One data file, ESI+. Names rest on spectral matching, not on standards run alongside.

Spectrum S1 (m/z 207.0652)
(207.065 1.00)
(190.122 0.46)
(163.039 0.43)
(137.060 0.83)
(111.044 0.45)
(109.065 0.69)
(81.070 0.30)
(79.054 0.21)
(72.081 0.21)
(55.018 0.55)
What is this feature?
Composition C11H11O4+; not identified further. Confidence 0.99. tR 1.2 min.
Peak assignments: 207.065: precursor; 163.039: C9H7O3+ (loss of C2H4O); 137.060: C8H9O2+ (loss of C3H2O2); 111.044: C6H7O2+ (loss of C5H4O2); 109.065: C7H9O+ (loss of C4H2O3); 79.054: C6H7+; 55.018: C3H3O+

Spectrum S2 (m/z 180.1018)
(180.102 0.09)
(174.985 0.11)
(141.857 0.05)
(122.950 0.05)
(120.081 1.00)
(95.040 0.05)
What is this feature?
C10H14NO2+; most likely C10H13NO2 as [M+H]+. No structure assigned. Confidence 0.97. tR 1.2 min.
Peak assignments: 180.102: precursor; 120.081: C8H10N+ (loss of C2H4O2)

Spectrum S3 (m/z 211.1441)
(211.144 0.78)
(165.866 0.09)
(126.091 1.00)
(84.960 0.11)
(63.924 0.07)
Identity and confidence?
C11H19N2O2+; most likely C11H18N2O2 as [M+H]+. No structure assigned. Confidence 0.91. tR 1.6 min.
Peak assignments: 211.144: precursor; 126.091: C7H12NO+ (loss of C4H7NO)

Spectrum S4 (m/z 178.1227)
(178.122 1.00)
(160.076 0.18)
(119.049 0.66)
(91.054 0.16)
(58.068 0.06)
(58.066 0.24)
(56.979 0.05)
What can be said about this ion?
Composition C11H16NO+; not identified further. Confidence 1.00. tR 1.8 min.
Possible structures for C11H16NO [M]+ (probability): (3-formylphenyl)methyl-trimethylazanium, C[N+](C)(C)Cc1cccc(C=O)c1: 0.34; (2-formylphenyl)methyl-trimethylazanium, C[N+](C)(C)Cc1ccccc1C=O: 0.27; trimethyl(phenacyl)azanium, C[N+](C)(C)CC(=O)c1ccccc1: 0.16; (4-formylphenyl)methyl-trimethylazanium, C[N+](C)(C)Cc1ccc(C=O)cc1: 0.04; other: 0.19
Peak assignments: 178.122: precursor; 119.049: C8H7O+ (loss of C3H9N); 91.054: C7H7+ (loss of C4H9NO); 58.066: C3H8N+

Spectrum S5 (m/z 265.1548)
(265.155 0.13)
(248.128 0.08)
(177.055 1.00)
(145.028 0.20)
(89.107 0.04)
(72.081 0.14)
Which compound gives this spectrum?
[M+H]+ of Feruloylputrescine (C14H20N2O3); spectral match. COc1cc(C=CC(=O)NCCCCN)ccc1O. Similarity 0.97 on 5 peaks. tR 2.0 min.
Peak assignments: 265.155: precursor; 248.128: C14H18NO3+ (loss of NH3); 177.055: C10H9O3+ feruloyl acylium; 145.028: C9H5O2+; 89.107: C4H13N2+; 72.081: C4H10N+

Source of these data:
Source given for the study: environmental samples
Mass spectrometer: Q Exactive
Method: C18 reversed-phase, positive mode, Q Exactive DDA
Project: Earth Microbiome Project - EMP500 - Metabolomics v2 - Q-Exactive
